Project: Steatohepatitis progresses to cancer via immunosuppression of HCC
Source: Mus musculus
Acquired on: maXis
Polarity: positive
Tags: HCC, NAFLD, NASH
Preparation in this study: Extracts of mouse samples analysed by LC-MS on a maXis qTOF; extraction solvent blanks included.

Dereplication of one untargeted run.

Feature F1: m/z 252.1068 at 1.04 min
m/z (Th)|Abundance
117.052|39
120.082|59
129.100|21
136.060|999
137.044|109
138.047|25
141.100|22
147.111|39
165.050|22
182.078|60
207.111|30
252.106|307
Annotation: Likely formula C10H13N5O3 ([M+H]+, ion C10H14N5O3+).
Possible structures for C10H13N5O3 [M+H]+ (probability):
  cordycepin, Nc1ncnc2c1ncn2C1OC(CO)CC1O (0.30)
  Deoxyadenosine, Nc1ncnc2c1ncn2C1CC(O)C(CO)O1 (0.06)
  5'-deoxyadenosine, CC1OC(n2cnc3c(N)ncnc32)C(O)C1O (0.04)
  something else (0.60)
Annotated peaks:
  120.082 C8H10N+ (C2H4N4O3 lost)
  136.060 C5H6N5+ (C5H8O3 lost)
  137.044 C5H5N4O+ (C5H9NO2 lost)
  252.106 C10H14N5O3+ (precursor)

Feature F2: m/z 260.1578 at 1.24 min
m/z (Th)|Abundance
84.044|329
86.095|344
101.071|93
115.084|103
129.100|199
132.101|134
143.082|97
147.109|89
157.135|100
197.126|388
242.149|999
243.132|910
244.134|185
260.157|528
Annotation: Likely formula C11H21N3O4 ([M+H]+, ion C11H22N3O4+). Likely class: Carboxylic acids and derivatives.
Annotated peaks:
  84.044 C4H6NO+ (C7H16N2O3 lost)
  86.095 C5H12N+ (C6H10N2O4 lost)
  101.071 C4H9N2O+ (C7H13NO3 lost)
  132.101 C6H14NO2+ (C5H8N2O2 lost)
  143.082 C6H11N2O2+ (C5H11NO2 lost)
  157.135 C8H17N2O+ (C3H5NO3 lost)
  242.149 C11H20N3O3+ (H2O lost)
  243.132 C11H19N2O4+ (NH3 lost)
  260.157 C11H22N3O4+ (precursor)

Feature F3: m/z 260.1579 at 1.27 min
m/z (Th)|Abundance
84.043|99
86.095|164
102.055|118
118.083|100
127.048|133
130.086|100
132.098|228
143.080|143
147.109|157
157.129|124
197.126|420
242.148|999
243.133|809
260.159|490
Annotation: Likely formula C11H21N3O4 ([M+H]+, ion C11H22N3O4+). Likely class: Carboxylic acids and derivatives.
Annotated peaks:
  84.043 C4H6NO+ (C7H16N2O3 lost)
  86.095 C5H12N+ (C6H10N2O4 lost)
  102.055 C4H8NO2+ (C7H14N2O2 lost)
  130.086 C6H12NO2+ (C5H10N2O2 lost)
  143.080 C6H11N2O2+ (C5H11NO2 lost)
  197.126 C10H17N2O2+ (CH5NO2 lost)
  242.148 C11H20N3O3+ (H2O lost)
  243.133 C11H19N2O4+ (NH3 lost)
  260.159 C11H22N3O4+ (precursor)

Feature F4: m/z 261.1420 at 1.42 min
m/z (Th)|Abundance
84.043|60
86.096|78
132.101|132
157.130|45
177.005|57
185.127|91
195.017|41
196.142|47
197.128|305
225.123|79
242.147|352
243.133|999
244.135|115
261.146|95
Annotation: Likely formula C11H20N2O5 ([M+H]+, ion C11H21N2O5+). Likely class: Carboxylic acids and derivatives.
Possible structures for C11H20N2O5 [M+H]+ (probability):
  Glu-Leu, CC(C)CC(NC(=O)C(N)CCC(=O)O)C(=O)O (0.17)
  glutamylisoleucine, CCC(C)C(NC(=O)C(N)CCC(=O)O)C(=O)O (0.14)
  gamma-Glutamylleucine, CC(C)CC(NC(=O)CCC(N)C(=O)O)C(=O)O (0.05)
  something else (0.64)
Annotated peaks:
  84.043 C4H6NO+ (C7H15NO4 lost)
  86.096 C5H12N+ (C6H9NO5 lost)
  132.101 C6H14NO2+ (C5H7NO3 lost)
  185.127 C9H17N2O2+ (C2H4O3 lost)
  197.128 C10H17N2O2+ (CH2O2 + H2O lost)
  225.123 C11H17N2O3+ (2 H2O lost)
  243.133 C11H19N2O4+ (H2O lost)
  261.146 C11H21N2O5+ (precursor)

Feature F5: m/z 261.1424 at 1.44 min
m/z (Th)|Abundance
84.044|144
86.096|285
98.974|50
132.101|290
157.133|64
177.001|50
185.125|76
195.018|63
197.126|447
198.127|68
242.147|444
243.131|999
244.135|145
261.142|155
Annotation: Likely formula C11H20N2O5 ([M+H]+, ion C11H21N2O5+). Likely class: Carboxylic acids and derivatives.
Possible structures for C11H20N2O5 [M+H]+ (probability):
  Glu-Leu, CC(C)CC(NC(=O)C(N)CCC(=O)O)C(=O)O (0.17)
  glutamylisoleucine, CCC(C)C(NC(=O)C(N)CCC(=O)O)C(=O)O (0.14)
  gamma-Glutamylleucine, CC(C)CC(NC(=O)CCC(N)C(=O)O)C(=O)O (0.05)
  something else (0.64)
Annotated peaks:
  84.044 C4H6NO+ (C7H15NO4 lost)
  86.096 C5H12N+ (C6H9NO5 lost)
  132.101 C6H14NO2+ (C5H7NO3 lost)
  157.133 C8H17N2O+ (C3H4O4 lost)
  243.131 C11H19N2O4+ (H2O lost)
  261.142 C11H21N2O5+ (precursor)

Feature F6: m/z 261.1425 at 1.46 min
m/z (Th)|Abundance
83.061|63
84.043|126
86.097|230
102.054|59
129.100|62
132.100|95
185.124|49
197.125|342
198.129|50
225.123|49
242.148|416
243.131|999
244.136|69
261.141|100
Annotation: Likely formula C11H20N2O5 ([M+H]+, ion C11H21N2O5+). Likely class: Carboxylic acids and derivatives.
Possible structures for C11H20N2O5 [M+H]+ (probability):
  Glu-Leu, CC(C)CC(NC(=O)C(N)CCC(=O)O)C(=O)O (0.17)
  glutamylisoleucine, CCC(C)C(NC(=O)C(N)CCC(=O)O)C(=O)O (0.14)
  gamma-Glutamylleucine, CC(C)CC(NC(=O)CCC(N)C(=O)O)C(=O)O (0.05)
  something else (0.64)
Annotated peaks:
  83.061 C4H7N2+ (C7H14O5 lost)
  84.043 C4H6NO+ (C7H15NO4 lost)
  86.097 C5H12N+ (C6H9NO5 lost)
  102.054 C4H8NO2+ (C7H13NO3 lost)
  129.100 C6H13N2O+ (C5H8O4 lost)
  132.100 C6H14NO2+ (C5H7NO3 lost)
  225.123 C11H17N2O3+ (2 H2O lost)
  243.131 C11H19N2O4+ (H2O lost)
  261.141 C11H21N2O5+ (precursor)

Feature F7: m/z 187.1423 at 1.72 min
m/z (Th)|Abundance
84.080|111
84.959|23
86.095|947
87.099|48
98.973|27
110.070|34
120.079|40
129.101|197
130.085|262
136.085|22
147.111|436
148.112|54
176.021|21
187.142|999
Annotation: Ion formula C9H19N2O2+; adduct and structure open.
Annotated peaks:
  84.080 C5H10N+ (C4H9NO2 lost)
  86.095 C5H12N+ (C4H7NO2 lost)
  120.079 C8H10N+ (CH9NO2 lost)
  129.101 C6H13N2O+ (C3H6O lost)
  130.085 C6H12NO2+ (C3H7N lost)
  187.142 C9H19N2O2+ (precursor)

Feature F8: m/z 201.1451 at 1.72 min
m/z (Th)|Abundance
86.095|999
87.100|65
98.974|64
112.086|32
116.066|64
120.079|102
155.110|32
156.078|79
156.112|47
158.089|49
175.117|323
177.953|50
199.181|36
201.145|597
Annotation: Unassigned.

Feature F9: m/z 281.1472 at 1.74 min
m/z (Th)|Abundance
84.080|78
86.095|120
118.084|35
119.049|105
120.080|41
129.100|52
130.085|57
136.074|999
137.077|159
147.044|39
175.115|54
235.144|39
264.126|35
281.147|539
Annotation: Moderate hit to Tyrosyl-Valine, CC(C)C(NC(=O)C(N)Cc1ccc(O)cc1)C(=O)O; C14H20N2O4 as [M+H]+. The formula is firmer than the structure. (Organic acids and derivatives > Carboxylic acids and derivatives).
Annotated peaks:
  84.080 C5H10N+ (C9H11NO4 lost)
  86.095 C5H12N+ (C9H9NO4 lost)
  119.049 C8H7O+ (C6H14N2O3 lost)
  120.080 C8H10N+ (C6H11NO4 lost)
  136.074 C8H10NO+ (C6H11NO3 lost)
  235.144 C13H19N2O2+ (CH2O2 lost)
  281.147 C14H21N2O4+ (precursor)

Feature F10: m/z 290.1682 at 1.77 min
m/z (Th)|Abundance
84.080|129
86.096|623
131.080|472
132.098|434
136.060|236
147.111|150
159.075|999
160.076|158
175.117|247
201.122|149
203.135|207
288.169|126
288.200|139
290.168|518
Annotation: Likely formula C12H23N3O5 ([M+H]+, ion C12H24N3O5+).
Annotated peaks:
  84.080 C5H10N+
  86.096 C5H12N+
  131.080 C5H11N2O2+ (C7H13NO3 lost)
  136.060 C4H10NO4+ (C8H14N2O lost)
  147.111 C6H15N2O2+ (C6H9NO3 lost)
  159.075 C6H11N2O3+ (C6H13NO2 lost)
  201.122 C9H17N2O3+ (C3H7NO2 lost)
  290.168 C12H24N3O5+ (precursor)

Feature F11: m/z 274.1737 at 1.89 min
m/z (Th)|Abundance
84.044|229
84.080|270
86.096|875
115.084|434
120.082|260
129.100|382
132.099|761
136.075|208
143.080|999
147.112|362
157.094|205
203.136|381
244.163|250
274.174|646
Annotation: Likely formula C12H23N3O4 ([M+H]+, ion C12H24N3O4+).
Annotated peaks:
  84.044 C4H6NO+ (C8H18N2O3 lost)
  84.080 C5H10N+ (C7H14N2O4 lost)
  86.096 C5H12N+ (C7H12N2O4 lost)
  120.082 C8H10N+ (C4H14N2O4 lost)
  136.075 C8H10NO+ (C4H14N2O3 lost)
  143.080 C6H11N2O2+ (C6H13NO2 lost)
  147.112 C6H15N2O2+ (C6H9NO2 lost)
  244.163 C11H22N3O3+ (CH2O lost)
  274.174 C12H24N3O4+ (precursor)

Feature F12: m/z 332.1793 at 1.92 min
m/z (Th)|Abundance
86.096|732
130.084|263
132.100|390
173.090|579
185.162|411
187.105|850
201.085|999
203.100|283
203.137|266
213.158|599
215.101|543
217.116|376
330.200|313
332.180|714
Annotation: Likely formula C14H25N3O6 ([M+H]+, ion C14H26N3O6+).
Annotated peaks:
  86.096 C5H12N+
  173.090 C7H13N2O3+ (C7H13NO3 lost)
  201.085 C8H13N2O4+ (C6H13NO2 lost)
  203.100 C8H15N2O4+ (C6H11NO2 lost)
  203.137 C9H19N2O3+ (C5H7NO3 lost)
  213.158 C11H21N2O2+ (C3H5NO4 lost)
  215.101 C9H15N2O4+ (C5H11NO2 lost)
  217.116 C9H17N2O4+ (C5H9NO2 lost)
  332.180 C14H26N3O6+ (precursor)

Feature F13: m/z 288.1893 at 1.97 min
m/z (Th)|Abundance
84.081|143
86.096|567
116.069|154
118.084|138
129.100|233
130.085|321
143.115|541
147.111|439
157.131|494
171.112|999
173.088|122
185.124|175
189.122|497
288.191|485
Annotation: Likely formula C13H25N3O4 ([M+H]+, ion C13H26N3O4+).
Possible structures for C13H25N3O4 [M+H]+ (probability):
  Gly-Leu-Val, CC(C)CC(NC(=O)CN)C(=O)NC(C(=O)O)C(C)C (0.06)
  Gly-Ile-Val, CCC(C)C(NC(=O)CN)C(=O)NC(C(=O)O)C(C)C (0.04)
  something else (0.90)
Annotated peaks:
  84.081 C5H10N+
  86.096 C5H12N+
  116.069 C5H10NO2+ (C8H16N2O2 lost)
  118.084 C5H12NO2+ (C8H14N2O2 lost)
  130.085 C6H12NO2+ (C7H14N2O2 lost)
  147.111 C6H15N2O2+ (C7H11NO2 lost)
  171.112 C8H15N2O2+ (C5H11NO2 lost)
  189.122 C8H17N2O3+ (C5H9NO lost)
  288.191 C13H26N3O4+ (precursor)

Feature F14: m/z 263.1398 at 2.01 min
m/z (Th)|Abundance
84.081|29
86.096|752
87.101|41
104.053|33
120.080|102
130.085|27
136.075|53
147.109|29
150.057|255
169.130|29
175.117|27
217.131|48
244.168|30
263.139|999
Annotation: Formula C11H22N2O3S, ion [M+H]+. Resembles H-Ile-Met-OH (CCC(C)C(N)C(=O)NC(CCSC)C(=O)O) but not peak for peak; possibly an isomer. Could also be Leu-met (CSCCC(NC(=O)C(N)CC(C)C)C(=O)O).
Annotated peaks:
  84.081 C5H10N+ (C6H13NO3S lost)
  86.096 C5H12N+ (C6H11NO3S lost)
  104.053 C4H10NS+ (C7H13NO3 lost)
  120.080 C8H10N+ (C3H13NO3S lost)
  150.057 C5H12NO2S+ (C6H11NO lost)

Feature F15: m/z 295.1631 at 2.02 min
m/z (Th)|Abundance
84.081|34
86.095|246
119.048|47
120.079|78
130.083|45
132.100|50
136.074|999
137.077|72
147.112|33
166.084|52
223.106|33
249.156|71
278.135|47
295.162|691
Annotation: [M+H]+ of H-Tyr-Leu-OH (C15H22N2O4); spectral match. CC(C)CC(NC(=O)C(N)Cc1ccc(O)cc1)C(=O)O Isomers are not excluded. Compound class: Organic acids and derivatives > Carboxylic acids and derivatives.
Annotated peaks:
  84.081 C5H10N+
  86.095 C5H12N+
  119.048 C8H7O+ (C7H16N2O3 lost)
  132.100 C6H14NO2+ (C9H9NO2 lost)
  136.074 C8H10NO+ (C7H13NO3 lost)
  295.162 C15H23N2O4+ (precursor)

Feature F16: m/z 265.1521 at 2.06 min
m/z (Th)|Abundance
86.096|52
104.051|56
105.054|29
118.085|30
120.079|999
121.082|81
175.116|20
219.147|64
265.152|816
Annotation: Likely formula C14H20N2O3 ([M+H]+, ion C14H21N2O3+).
Possible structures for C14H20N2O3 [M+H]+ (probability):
  Phenylalanylvaline, CC(C)C(NC(=O)C(N)Cc1ccccc1)C(=O)O (0.20)
  something else (0.80)
Annotated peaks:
  86.096 C5H12N+ (C9H9NO3 lost)
  104.051 C7H6N+ (C7H15NO3 lost)
  120.079 C8H10N+ (C6H11NO3 lost)
  219.147 C13H19N2O+ (CH2O2 lost)
  265.152 C14H21N2O3+ (precursor)

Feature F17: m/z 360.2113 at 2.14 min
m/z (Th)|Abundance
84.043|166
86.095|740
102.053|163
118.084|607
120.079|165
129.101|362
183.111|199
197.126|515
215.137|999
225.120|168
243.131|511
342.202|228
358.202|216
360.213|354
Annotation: Likely formula C16H29N3O6 ([M+H]+, ion C16H30N3O6+).
Possible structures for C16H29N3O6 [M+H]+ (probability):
  Glu-Leu-Val, CC(C)CC(NC(=O)C(N)CCC(=O)O)C(=O)NC(C(=O)O)C(C)C (0.07)
  Glu-Ile-Val, CCC(C)C(NC(=O)C(N)CCC(=O)O)C(=O)NC(C(=O)O)C(C)C (0.06)
  something else (0.87)
Annotated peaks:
  84.043 C4H6NO+
  86.095 C5H12N+
  120.079 C8H10N+
  129.101 C6H13N2O+
  183.111 C9H15N2O2+ (C7H15NO4 lost)
  215.137 C10H19N2O3+ (C6H11NO3 lost)
  342.202 C16H28N3O5+ (H2O lost)
  360.213 C16H30N3O6+ (precursor)

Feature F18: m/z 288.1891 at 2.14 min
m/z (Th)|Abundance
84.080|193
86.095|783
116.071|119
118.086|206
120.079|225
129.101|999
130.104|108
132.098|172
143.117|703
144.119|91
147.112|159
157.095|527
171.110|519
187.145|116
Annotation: Likely formula C13H25N3O4 ([M+H]+, ion C13H26N3O4+).
Possible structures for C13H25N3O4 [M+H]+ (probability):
  Gly-Val-Leu, CC(C)CC(NC(=O)C(NC(=O)CN)C(C)C)C(=O)O (0.16)
  Gly-Leu-Val, CC(C)CC(NC(=O)CN)C(=O)NC(C(=O)O)C(C)C (0.11)
  Gly-Val-Ile, CCC(C)C(NC(=O)C(NC(=O)CN)C(C)C)C(=O)O (0.09)
  Gly-Ile-Val, CCC(C)C(NC(=O)CN)C(=O)NC(C(=O)O)C(C)C (0.07)
  something else (0.57)
Annotated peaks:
  84.080 C5H10N+
  86.095 C5H12N+
  116.071 C5H10NO2+ (C8H16N2O2 lost)
  118.086 C5H12NO2+ (C8H14N2O2 lost)
  120.079 C8H10N+ (C5H16N2O4 lost)
  129.101 C6H13N2O+ (C7H13NO3 lost)
  143.117 C7H15N2O+ (C6H11NO3 lost)
  147.112 C6H15N2O2+ (C7H11NO2 lost)
  187.145 C9H19N2O2+ (C4H7NO2 lost)

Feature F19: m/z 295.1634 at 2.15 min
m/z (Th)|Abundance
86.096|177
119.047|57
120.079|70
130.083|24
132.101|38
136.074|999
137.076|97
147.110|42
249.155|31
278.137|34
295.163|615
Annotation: Neutral formula C15H22N2O4 ([M+H]+); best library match H-Tyr-Leu-OH, SMILES CC(C)CC(NC(=O)C(N)Cc1ccc(O)cc1)C(=O)O. Alternative with the same formula: H-Tyr-Ile-OH (CCC(C)C(NC(=O)C(N)Cc1ccc(O)cc1)C(=O)O).
Annotated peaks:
  86.096 C5H12N+
  132.101 C6H14NO2+ (C9H9NO2 lost)
  278.137 C15H20NO4+ (NH3 lost)
  295.163 C15H23N2O4+ (precursor)

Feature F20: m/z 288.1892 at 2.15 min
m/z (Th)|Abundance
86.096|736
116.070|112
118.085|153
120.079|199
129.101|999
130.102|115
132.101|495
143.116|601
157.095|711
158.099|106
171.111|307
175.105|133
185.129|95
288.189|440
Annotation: Likely formula C13H25N3O4 ([M+H]+, ion C13H26N3O4+).
Possible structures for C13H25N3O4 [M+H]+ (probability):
  Gly-Val-Leu, CC(C)CC(NC(=O)C(NC(=O)CN)C(C)C)C(=O)O (0.16)
  Gly-Leu-Val, CC(C)CC(NC(=O)CN)C(=O)NC(C(=O)O)C(C)C (0.11)
  Gly-Val-Ile, CCC(C)C(NC(=O)C(NC(=O)CN)C(C)C)C(=O)O (0.09)
  Gly-Ile-Val, CCC(C)C(NC(=O)CN)C(=O)NC(C(=O)O)C(C)C (0.07)
  something else (0.57)
Annotated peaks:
  86.096 C5H12N+
  116.070 C5H10NO2+ (C8H16N2O2 lost)
  118.085 C5H12NO2+ (C8H14N2O2 lost)
  120.079 C8H10N+ (C5H16N2O4 lost)
  129.101 C6H13N2O+ (C7H13NO3 lost)
  132.101 C6H14NO2+ (C7H12N2O2 lost)
  143.116 C7H15N2O+ (C6H11NO3 lost)
  171.111 C8H15N2O2+ (C5H11NO2 lost)
  185.129 C9H17N2O2+ (C4H9NO2 lost)
  288.189 C13H26N3O4+ (precursor)

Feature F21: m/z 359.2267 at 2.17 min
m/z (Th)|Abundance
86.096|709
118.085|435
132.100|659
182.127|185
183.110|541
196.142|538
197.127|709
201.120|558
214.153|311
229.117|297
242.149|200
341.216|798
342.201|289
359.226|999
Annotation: Likely formula C16H30N4O5 ([M+H]+, ion C16H31N4O5+).
Annotated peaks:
  86.096 C5H12N+
  182.127 C9H16N3O+ (C7H15NO4 lost)
  183.110 C4H15N4O4+ (C12H16O lost)
  197.127 C10H17N2O2+ (C6H14N2O3 lost)
  214.153 C10H20N3O2+ (C6H11NO3 lost)
  229.117 C10H17N2O4+ (C6H14N2O lost)
  242.149 C11H20N3O3+ (C5H11NO2 lost)
  341.216 C16H29N4O4+ (H2O lost)
  342.201 C16H28N3O5+ (NH3 lost)
  359.226 C16H31N4O5+ (precursor)

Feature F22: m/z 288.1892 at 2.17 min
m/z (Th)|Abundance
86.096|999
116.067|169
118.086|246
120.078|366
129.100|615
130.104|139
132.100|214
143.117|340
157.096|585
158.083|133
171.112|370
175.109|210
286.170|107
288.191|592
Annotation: Likely formula C13H25N3O4 ([M+H]+, ion C13H26N3O4+).
Possible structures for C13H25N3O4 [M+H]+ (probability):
  Gly-Val-Leu, CC(C)CC(NC(=O)C(NC(=O)CN)C(C)C)C(=O)O (0.16)
  Gly-Leu-Val, CC(C)CC(NC(=O)CN)C(=O)NC(C(=O)O)C(C)C (0.11)
  Gly-Val-Ile, CCC(C)C(NC(=O)C(NC(=O)CN)C(C)C)C(=O)O (0.09)
  Gly-Ile-Val, CCC(C)C(NC(=O)CN)C(=O)NC(C(=O)O)C(C)C (0.07)
  something else (0.57)
Annotated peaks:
  86.096 C5H12N+
  118.086 C5H12NO2+ (C8H14N2O2 lost)
  143.117 C7H15N2O+ (C6H11NO3 lost)
  157.096 C7H13N2O2+ (C6H13NO2 lost)
  158.083 C7H12NO3+ (C6H14N2O lost)
  171.112 C8H15N2O2+ (C5H11NO2 lost)
  288.191 C13H26N3O4+ (precursor)

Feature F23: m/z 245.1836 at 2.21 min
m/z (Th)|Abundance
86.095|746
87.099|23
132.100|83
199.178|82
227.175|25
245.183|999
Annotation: Best ion formula, uncertain: C12H25N2O3+.
Annotated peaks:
  86.095 C5H12N+ (C7H13NO3 lost)
  132.100 C6H14NO2+ (C6H11NO lost)
  245.183 C12H25N2O3+ (precursor)

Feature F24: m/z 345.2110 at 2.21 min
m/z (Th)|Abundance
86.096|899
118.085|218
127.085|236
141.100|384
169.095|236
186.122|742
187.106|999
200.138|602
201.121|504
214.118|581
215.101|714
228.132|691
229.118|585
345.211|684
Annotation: Likely formula C15H28N4O5 ([M+H]+, ion C15H29N4O5+).
Annotated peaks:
  86.096 C5H12N+
  118.085 C5H12NO2+
  186.122 C8H16N3O2+ (C7H13NO3 lost)
  187.106 C8H15N2O3+ (C7H14N2O2 lost)
  200.138 C9H18N3O2+ (C6H11NO3 lost)
  201.121 C9H17N2O3+ (C6H12N2O2 lost)
  214.118 C9H16N3O3+ (C6H13NO2 lost)
  215.101 C9H15N2O4+ (C6H14N2O lost)
  228.132 C10H18N3O3+ (C5H11NO2 lost)
  229.118 C10H17N2O4+ (C5H12N2O lost)
  345.211 C15H29N4O5+ (precursor)

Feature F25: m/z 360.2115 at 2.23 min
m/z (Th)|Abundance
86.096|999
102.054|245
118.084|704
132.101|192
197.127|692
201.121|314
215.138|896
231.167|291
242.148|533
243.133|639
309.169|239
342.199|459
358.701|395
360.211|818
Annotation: Likely formula C16H29N3O6 ([M+H]+, ion C16H30N3O6+).
Possible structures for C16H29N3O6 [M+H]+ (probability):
  Glu-Leu-Val, CC(C)CC(NC(=O)C(N)CCC(=O)O)C(=O)NC(C(=O)O)C(C)C (0.07)
  Glu-Ile-Val, CCC(C)C(NC(=O)C(N)CCC(=O)O)C(=O)NC(C(=O)O)C(C)C (0.06)
  something else (0.87)
Annotated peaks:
  86.096 C5H12N+
  102.054 C4H8NO2+
  132.101 C6H14NO2+
  197.127 C10H17N2O2+ (C6H13NO4 lost)
  215.138 C10H19N2O3+ (C6H11NO3 lost)
  242.148 C11H20N3O3+ (C5H10O3 lost)
  243.133 C11H19N2O4+ (C5H11NO2 lost)
  342.199 C16H28N3O5+ (H2O lost)
  360.211 C16H30N3O6+ (precursor)

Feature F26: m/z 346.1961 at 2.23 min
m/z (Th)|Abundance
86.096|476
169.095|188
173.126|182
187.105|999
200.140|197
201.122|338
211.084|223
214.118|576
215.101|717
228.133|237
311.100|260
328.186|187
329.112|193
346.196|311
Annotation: Likely formula C15H27N3O6 ([M+H]+, ion C15H28N3O6+).
Annotated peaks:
  86.096 C5H12N+
  187.105 C8H15N2O3+ (C7H13NO3 lost)
  200.140 C9H18N3O2+ (C6H10O4 lost)
  201.122 C9H17N2O3+ (C6H11NO3 lost)
  214.118 C9H16N3O3+ (C6H12O3 lost)
  215.101 C9H15N2O4+ (C6H13NO2 lost)
  228.133 C10H18N3O3+ (C5H10O3 lost)
  328.186 C15H26N3O5+ (H2O lost)
  346.196 C15H28N3O6+ (precursor)

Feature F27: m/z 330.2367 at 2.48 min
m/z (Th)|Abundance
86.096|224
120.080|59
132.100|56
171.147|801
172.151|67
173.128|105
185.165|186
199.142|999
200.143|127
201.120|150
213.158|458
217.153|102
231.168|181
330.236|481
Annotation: Likely formula C16H31N3O4 ([M+H]+, ion C16H32N3O4+).
Possible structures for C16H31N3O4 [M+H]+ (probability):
  Leu-Val-Val, CC(C)CC(N)C(=O)NC(C(=O)NC(C(=O)O)C(C)C)C(C)C (0.08)
  Ile-Val-Val, CCC(C)C(N)C(=O)NC(C(=O)NC(C(=O)O)C(C)C)C(C)C (0.04)
  something else (0.88)
Annotated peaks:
  86.096 C5H12N+
  120.080 C8H10N+
  132.100 C6H14NO2+ (C10H18N2O2 lost)
  171.147 C9H19N2O+ (C7H13NO3 lost)
  173.128 C8H17N2O2+ (C8H15NO2 lost)
  185.165 C10H21N2O+ (C6H11NO3 lost)
  199.142 C10H19N2O2+ (C6H13NO2 lost)
  213.158 C11H21N2O2+ (C5H11NO2 lost)
  217.153 C10H21N2O3+ (C6H11NO lost)
  231.168 C11H23N2O3+ (C5H9NO lost)
  330.236 C16H32N3O4+ (precursor)

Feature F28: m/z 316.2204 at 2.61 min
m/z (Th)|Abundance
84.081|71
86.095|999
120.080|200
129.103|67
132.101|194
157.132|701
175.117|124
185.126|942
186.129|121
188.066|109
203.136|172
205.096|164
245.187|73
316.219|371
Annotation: Likely formula C15H29N3O4 ([M+H]+, ion C15H30N3O4+).
Annotated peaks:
  84.081 C5H10N+
  86.095 C5H12N+
  120.080 C8H10N+ (C7H20N2O4 lost)
  129.103 C6H13N2O+ (C9H17NO3 lost)
  132.101 C6H14NO2+ (C9H16N2O2 lost)
  157.132 C8H17N2O+ (C7H13NO3 lost)
  188.066 C6H10N3O4+ (C9H20 lost)
  245.187 C12H25N2O3+ (C3H5NO lost)
  316.219 C15H30N3O4+ (precursor)

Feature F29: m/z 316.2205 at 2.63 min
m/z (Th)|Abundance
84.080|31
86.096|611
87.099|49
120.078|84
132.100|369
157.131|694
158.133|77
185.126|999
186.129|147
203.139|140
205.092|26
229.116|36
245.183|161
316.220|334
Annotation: Likely formula C15H29N3O4 ([M+H]+, ion C15H30N3O4+).
Annotated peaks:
  86.096 C5H12N+
  132.100 C6H14NO2+ (C9H16N2O2 lost)
  185.126 C9H17N2O2+ (C6H13NO2 lost)
  203.139 C9H19N2O3+ (C6H11NO lost)
  316.220 C15H30N3O4+ (precursor)

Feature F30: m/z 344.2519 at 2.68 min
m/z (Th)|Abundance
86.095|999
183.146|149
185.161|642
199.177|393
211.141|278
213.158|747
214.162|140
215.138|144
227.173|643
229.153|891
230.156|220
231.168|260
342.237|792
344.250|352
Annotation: Likely formula C17H33N3O4 ([M+H]+, ion C17H34N3O4+).
Annotated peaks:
  86.095 C5H12N+
  213.158 C11H21N2O2+ (C6H13NO2 lost)
  215.138 C10H19N2O3+ (C7H15NO lost)
  227.173 C12H23N2O2+ (C5H11NO2 lost)
  229.153 C11H21N2O3+ (C6H13NO lost)
  231.168 C11H23N2O3+ (C6H11NO lost)
  344.250 C17H34N3O4+ (precursor)
